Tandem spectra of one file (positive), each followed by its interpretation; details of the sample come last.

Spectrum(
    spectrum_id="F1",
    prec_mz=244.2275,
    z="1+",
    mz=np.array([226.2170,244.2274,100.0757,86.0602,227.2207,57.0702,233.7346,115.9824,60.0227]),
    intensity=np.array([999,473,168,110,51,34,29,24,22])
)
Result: C14H30NO2+; most likely C14H29NO2 as [M+H]+. No structure assigned. Retention time: 4.4 min.
Assigned peaks: 244.2274 precursor; 226.2170 C14H28NO+ (H2O lost); 100.0757 C5H10NO+; 86.0602 C4H8NO+

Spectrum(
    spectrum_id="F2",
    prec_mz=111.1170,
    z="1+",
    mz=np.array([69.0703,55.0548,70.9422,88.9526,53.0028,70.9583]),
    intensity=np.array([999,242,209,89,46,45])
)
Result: The ion is C8H15+. Retention time: 2.2 min.
Assigned peaks: 69.0703 C5H9+ (C3H6 lost); 55.0548 C4H7+ (C4H8 lost)

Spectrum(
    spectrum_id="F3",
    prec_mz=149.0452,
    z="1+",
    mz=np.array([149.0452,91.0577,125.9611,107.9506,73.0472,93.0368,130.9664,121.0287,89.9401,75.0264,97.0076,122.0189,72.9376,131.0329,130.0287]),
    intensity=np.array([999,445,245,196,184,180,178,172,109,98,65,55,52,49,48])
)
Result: Unknown. Retention time: 2.9 min.

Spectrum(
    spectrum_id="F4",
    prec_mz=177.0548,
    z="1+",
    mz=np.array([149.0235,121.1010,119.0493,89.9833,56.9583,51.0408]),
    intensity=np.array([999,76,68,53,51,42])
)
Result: The ion is C10H9O3+. Retention time: 5.0 min.
Assigned peaks: 149.0235 C8H5O3+ (C2H4 lost); 119.0493 C8H7O+ (C2H2O2 lost)
Structure candidates for C10H10O4 [M+H-H2O]+, most likely first: Monoethyl phthalate, CCOC(=O)c1ccccc1C(=O)O: 0.29; none of these: 0.71

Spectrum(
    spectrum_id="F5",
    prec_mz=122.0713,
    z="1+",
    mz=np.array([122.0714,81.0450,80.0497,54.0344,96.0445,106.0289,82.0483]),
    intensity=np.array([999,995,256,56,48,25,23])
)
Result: The ion is C6H8N3+. May be an in-source fragment. Retention time: 0.3 min.
Assigned peaks: 122.0714 precursor; 81.0450 C4H5N2+ (C2H3N lost); 80.0497 C5H6N+ (CH2N2 lost); 54.0344 C3H4N+ (C3H4N2 lost)

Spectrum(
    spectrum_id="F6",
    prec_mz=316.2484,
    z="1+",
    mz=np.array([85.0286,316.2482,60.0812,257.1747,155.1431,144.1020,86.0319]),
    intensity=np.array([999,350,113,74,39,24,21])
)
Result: C17H33NO4, seen as [M+H]+: CAR 10:0. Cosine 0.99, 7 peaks. Retention time: 4.7 min.
Assigned peaks: 316.2482 precursor; 257.1747 C14H25O4+ (C3H9N lost); 155.1431 C10H19O+; 144.1020 C7H14NO2+; 85.0286 C4H5O2+; 60.0812 C3H10N+

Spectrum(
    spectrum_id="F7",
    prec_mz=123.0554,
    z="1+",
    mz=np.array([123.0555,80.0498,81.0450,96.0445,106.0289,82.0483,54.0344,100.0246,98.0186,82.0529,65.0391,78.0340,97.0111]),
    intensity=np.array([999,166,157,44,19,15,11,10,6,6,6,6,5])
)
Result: C6H7N2O+; most likely C6H6N2O as [M+H]+. No structure assigned. Retention time: 0.3 min.
Assigned peaks: 123.0555 precursor; 106.0289 C6H4NO+ (NH3 lost); 96.0445 C5H6NO+ (HCN lost); 81.0450 C4H5N2+ (C2H2O lost); 80.0498 C5H6N+ (HNCO lost); 54.0344 C3H4N+ (C3H3NO lost)
Structure candidates for C6H6N2O [M+H]+, most likely first: Nicotinamide, NC(=O)c1cccnc1: 0.37; none of these: 0.63

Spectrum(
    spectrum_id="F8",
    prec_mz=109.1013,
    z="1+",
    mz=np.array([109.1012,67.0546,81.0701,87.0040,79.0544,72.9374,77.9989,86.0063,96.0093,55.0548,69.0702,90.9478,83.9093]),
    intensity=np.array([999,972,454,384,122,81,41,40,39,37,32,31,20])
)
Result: The ion is C8H13+. Retention time: 2.5 min.
Assigned peaks: 109.1012 precursor; 81.0701 C6H9+ (C2H4 lost); 79.0544 C6H7+ (C2H6 lost); 67.0546 C5H7+ (C3H6 lost)

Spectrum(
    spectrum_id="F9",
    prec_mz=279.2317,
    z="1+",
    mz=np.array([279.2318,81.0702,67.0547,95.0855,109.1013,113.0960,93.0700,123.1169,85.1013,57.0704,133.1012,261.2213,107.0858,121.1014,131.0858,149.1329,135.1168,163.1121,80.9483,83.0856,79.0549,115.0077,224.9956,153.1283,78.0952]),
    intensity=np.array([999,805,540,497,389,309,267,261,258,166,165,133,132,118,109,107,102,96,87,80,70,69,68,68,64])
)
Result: The ion is C18H31O2+. Class: Fatty Acyls. Retention time: 5.1 min.
Assigned peaks: 279.2318 precursor; 261.2213 C18H29O+ (H2O lost); 163.1121 C11H15O+; 153.1283 C10H17O+; 149.1329 C11H17+; 135.1168 C10H15+; 133.1012 C10H13+; 131.0858 C10H11+; 123.1169 C9H15+; 121.1014 C9H13+; 113.0960 C7H13O+; 109.1013 C8H13+; 107.0858 C8H11+; 95.0855 C7H11+; 93.0700 C7H9+; 85.1013 C6H13+; 83.0856 C6H11+; 81.0702 C6H9+; 79.0549 C6H7+; 67.0547 C5H7+; 57.0704 C4H9+

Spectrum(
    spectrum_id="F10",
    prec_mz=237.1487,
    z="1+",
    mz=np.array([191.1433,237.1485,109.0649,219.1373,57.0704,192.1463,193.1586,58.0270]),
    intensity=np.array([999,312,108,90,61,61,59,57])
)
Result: C14H21O3+; most likely C14H20O3 as [M+H]+. No structure assigned. Retention time: 4.8 min.
Assigned peaks: 237.1485 precursor; 219.1373 C14H19O2+ (H2O lost); 193.1586 C13H21O+ (CO2 lost); 191.1433 C13H19O+ (CH2O2 lost); 109.0649 C7H9O+; 57.0704 C4H9+

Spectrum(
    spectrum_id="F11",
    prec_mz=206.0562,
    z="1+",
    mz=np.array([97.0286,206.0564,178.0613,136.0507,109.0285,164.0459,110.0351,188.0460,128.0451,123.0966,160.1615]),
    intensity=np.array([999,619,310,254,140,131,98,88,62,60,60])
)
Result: The ion is C9H8N3O3+. Retention time: 0.3 min.
Assigned peaks: 206.0564 precursor; 188.0460 C9H6N3O2+ (H2O lost); 178.0613 C8H8N3O2+ (CO lost); 164.0459 C7H6N3O2+ (C2H2O lost); 136.0507 C6H6N3O+ (C3H2O2 lost); 110.0351 C4H4N3O+ (C5H4O2 lost); 109.0285 C6H5O2+ (C3H3N3O lost); 97.0286 C5H5O2+

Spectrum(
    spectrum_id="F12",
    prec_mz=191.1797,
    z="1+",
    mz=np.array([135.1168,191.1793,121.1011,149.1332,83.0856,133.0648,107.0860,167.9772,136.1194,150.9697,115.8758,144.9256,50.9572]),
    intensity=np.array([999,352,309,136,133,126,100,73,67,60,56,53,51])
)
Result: The ion is C14H23+. Retention time: 5.3 min.
Assigned peaks: 191.1793 precursor; 149.1332 C11H17+ (C3H6 lost); 135.1168 C10H15+ (C4H8 lost); 121.1011 C9H13+ (C5H10 lost); 107.0860 C8H11+ (C6H12 lost); 83.0856 C6H11+
Structure candidates for C14H24O [M+H-H2O]+, most likely first: CC(C)=CC1(O)C2(C)CCC(C2)C1(C)C: 0.08; 2-methyl-4-(2,6,6-trimethylcyclohexen-1-yl)but-3-en-2-ol, CC1=C(C=CC(C)(C)O)C(C)(C)CCC1: 0.04; 1,2,3,3,5,6-hexamethylbicyclo[2.2.2]oct-5-en-2-ol, CC1=C(C)C2(C)CCC1C(C)(C)C2(C)O: 0.03; none of these: 0.85

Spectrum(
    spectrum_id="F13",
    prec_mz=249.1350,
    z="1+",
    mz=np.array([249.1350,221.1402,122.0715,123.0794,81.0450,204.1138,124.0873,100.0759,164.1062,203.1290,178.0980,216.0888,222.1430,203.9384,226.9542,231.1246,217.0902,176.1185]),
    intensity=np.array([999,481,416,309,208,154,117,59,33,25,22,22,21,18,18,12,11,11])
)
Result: C12H17N4O2+; most likely C12H16N4O2 as [M+H]+. No structure assigned. Retention time: 0.5 min.
Assigned peaks: 249.1350 precursor; 204.1138 C11H14N3O+ (CH3NO lost); 203.1290 C11H15N4+ (CH2O2 lost); 178.0980 C9H12N3O+ (C3H5NO lost); 164.1062 C10H14NO+ (C2H3N3O lost); 124.0873 C6H10N3+; 123.0794 C6H9N3+•; 122.0715 C6H8N3+; 100.0759 C5H10NO+; 81.0450 C4H5N2+
Structure candidates for C12H16N4O2 [M+H]+, most likely first: CC(=CC=CO)N(C=O)Cc1cnc(C)nc1N (in silico): 0.13; none of these: 0.87

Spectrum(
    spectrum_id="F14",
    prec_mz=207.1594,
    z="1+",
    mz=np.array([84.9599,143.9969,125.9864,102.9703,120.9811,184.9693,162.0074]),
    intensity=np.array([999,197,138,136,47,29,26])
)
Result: No annotation. Retention time: 3.3 min.

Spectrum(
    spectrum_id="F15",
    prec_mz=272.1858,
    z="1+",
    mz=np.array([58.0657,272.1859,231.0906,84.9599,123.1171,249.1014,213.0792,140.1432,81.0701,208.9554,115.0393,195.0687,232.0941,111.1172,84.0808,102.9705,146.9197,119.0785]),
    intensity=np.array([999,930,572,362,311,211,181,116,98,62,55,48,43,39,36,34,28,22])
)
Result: C14H26NO4+; most likely C14H25NO4 as [M+H]+. No structure assigned. Retention time: 2.3 min.
Assigned peaks: 272.1859 precursor; 140.1432 C9H18N+; 123.1171 C9H15+; 115.0393 C5H7O3+; 81.0701 C6H9+; 58.0657 C3H8N+
Structure candidates for C14H25NO4 [M+H]+, most likely first: CC1(C)CC(OC(=O)CCCC(=O)O)CC(C)(C)N1: 0.43; COC(=O)CCC(=O)OC1CC(C)(C)NC(C)(C)C1: 0.24; CC(CC(=O)OC1CC(C)(C)NC(C)(C)C1)C(=O)O: 0.10; none of these: 0.23

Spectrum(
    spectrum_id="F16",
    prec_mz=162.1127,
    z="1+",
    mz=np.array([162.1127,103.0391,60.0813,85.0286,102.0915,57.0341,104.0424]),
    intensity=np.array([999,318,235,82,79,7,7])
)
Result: The ion is C7H16NO3+. Retention time: 0.3 min.
Assigned peaks: 162.1127 precursor; 103.0391 C4H7O3+ (C3H9N lost); 102.0915 C5H12NO+ (C2H4O2 lost); 85.0286 C4H5O2+ (C3H11NO lost); 60.0813 C3H10N+

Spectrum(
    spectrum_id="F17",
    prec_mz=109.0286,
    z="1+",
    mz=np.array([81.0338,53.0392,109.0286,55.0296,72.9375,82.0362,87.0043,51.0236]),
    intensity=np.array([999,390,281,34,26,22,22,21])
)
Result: The ion is C6H5O2+. Retention time: 0.3 min.
Assigned peaks: 109.0286 precursor; 81.0338 C5H5O+ (CO lost); 53.0392 C4H5+ (C2O2 lost)

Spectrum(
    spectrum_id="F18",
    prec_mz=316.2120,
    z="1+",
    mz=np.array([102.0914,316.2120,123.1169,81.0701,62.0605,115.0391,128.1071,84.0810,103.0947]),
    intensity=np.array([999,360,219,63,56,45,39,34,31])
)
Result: C16H30NO5+; most likely C16H29NO5 as [M+H]+. No structure assigned. Retention time: 2.1 min.
Assigned peaks: 316.2120 precursor; 123.1169 C9H15+; 115.0391 C5H7O3+; 102.0914 C5H12NO+; 81.0701 C6H9+; 62.0605 C2H8NO+
Structure candidates for C16H29NO5 [M+H]+, most likely first: COC(=O)CCC(=O)OCCN1C(C)(C)CC(O)CC1(C)C: 0.11; CC1(C)CC(OC(=O)CCCC(=O)O)CC(C)(C)N1CCO (in silico): 0.03; COC(=O)CCC(=O)OC1CC(C)(C)N(CCO)C(C)(C)C1 (in silico): 0.03; none of these: 0.83

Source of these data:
Instrument: Q Exactive
This injection: material: Sigma chemical standard mixture; method: C18 reversed-phase UHPLC, Q Exactive, LC-MS/MS; run type: standard
Title: ONR - Primary - Standards
MassIVE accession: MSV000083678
